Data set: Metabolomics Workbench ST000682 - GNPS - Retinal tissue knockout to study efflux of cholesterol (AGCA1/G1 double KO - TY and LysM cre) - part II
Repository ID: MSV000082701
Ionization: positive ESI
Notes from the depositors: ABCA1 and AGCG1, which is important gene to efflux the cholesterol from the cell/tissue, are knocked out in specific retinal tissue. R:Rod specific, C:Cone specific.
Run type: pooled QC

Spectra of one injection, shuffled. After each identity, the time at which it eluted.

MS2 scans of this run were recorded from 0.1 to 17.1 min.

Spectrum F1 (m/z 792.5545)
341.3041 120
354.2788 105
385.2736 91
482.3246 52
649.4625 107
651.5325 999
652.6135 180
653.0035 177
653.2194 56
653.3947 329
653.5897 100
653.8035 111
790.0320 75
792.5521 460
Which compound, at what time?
[M+H]+ of PE 40:6, C45H78NO8P (rule-based lipid annotation). Sum composition; the individual chains are not resolved. Elutes at 6.8 min.
Peaks: 341.3041 = C21H41O3+; 649.4625 = C38H66O6P+; 653.5897 = C44H77O3+; 792.5521 = C45H79NO8P+ precursor

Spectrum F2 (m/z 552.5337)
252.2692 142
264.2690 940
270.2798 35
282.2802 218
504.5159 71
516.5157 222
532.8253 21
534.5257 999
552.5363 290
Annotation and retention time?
[M+H]+ of Cer 18:1;O2/17:0, C35H69NO3 (rule-based lipid annotation). Double-bond positions are not determined. Elutes at 7.0 min.
Peaks: 252.2692 = C17H34N+; 264.2690 = C18H34N+; 282.2802 = C18H36NO+; 504.5159 = C34H66NO+ (CH4O2 lost); 516.5157 = C35H66NO+ (2 H2O lost); 534.5257 = C35H68NO2+ (H2O lost); 552.5363 = C35H70NO3+ precursor

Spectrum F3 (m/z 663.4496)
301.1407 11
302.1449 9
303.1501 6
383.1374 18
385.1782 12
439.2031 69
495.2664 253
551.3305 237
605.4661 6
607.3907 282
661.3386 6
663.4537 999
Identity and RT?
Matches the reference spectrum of Tris(2,4-di-tert-butylphenyl)phosphate. Formula C42H63O4P, ion [M+H]+, structure c1(C(C)(C)C)cc(C(C)(C)C)ccc1OP(=O)(Oc1ccc(C(C)(C)C)cc1C(C)(C)C)Oc1ccc(C(C)(C)C)cc1C(C)(C)C. Elutes at 12.3 min.
Peaks: 439.2031 = C26H32O4P+; 495.2664 = C30H40O4P+; 551.3305 = C34H48O4P+; 607.3907 = C38H56O4P+ (C4H8 lost); 663.4537 = C42H64O4P+ precursor

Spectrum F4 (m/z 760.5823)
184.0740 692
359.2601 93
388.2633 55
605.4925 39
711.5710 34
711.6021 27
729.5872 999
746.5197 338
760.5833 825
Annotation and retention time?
PC 34:1, C42H82NO8P, [M+H]+; phosphatidylcholine by its class-specific fragments. Sum composition; the individual chains are not resolved. Elutes at 5.9 min.
Peaks: 184.0740 = C5H15NO4P+; 359.2601 = C23H35O3+; 760.5833 = C42H83NO8P+ precursor

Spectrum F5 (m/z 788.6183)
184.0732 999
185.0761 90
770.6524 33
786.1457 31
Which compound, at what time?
Lipid: PC 36:1 (C44H86NO8P, [M+H]+). Elutes at 7.6 min.
Peaks: 184.0732 = C5H15NO4P+
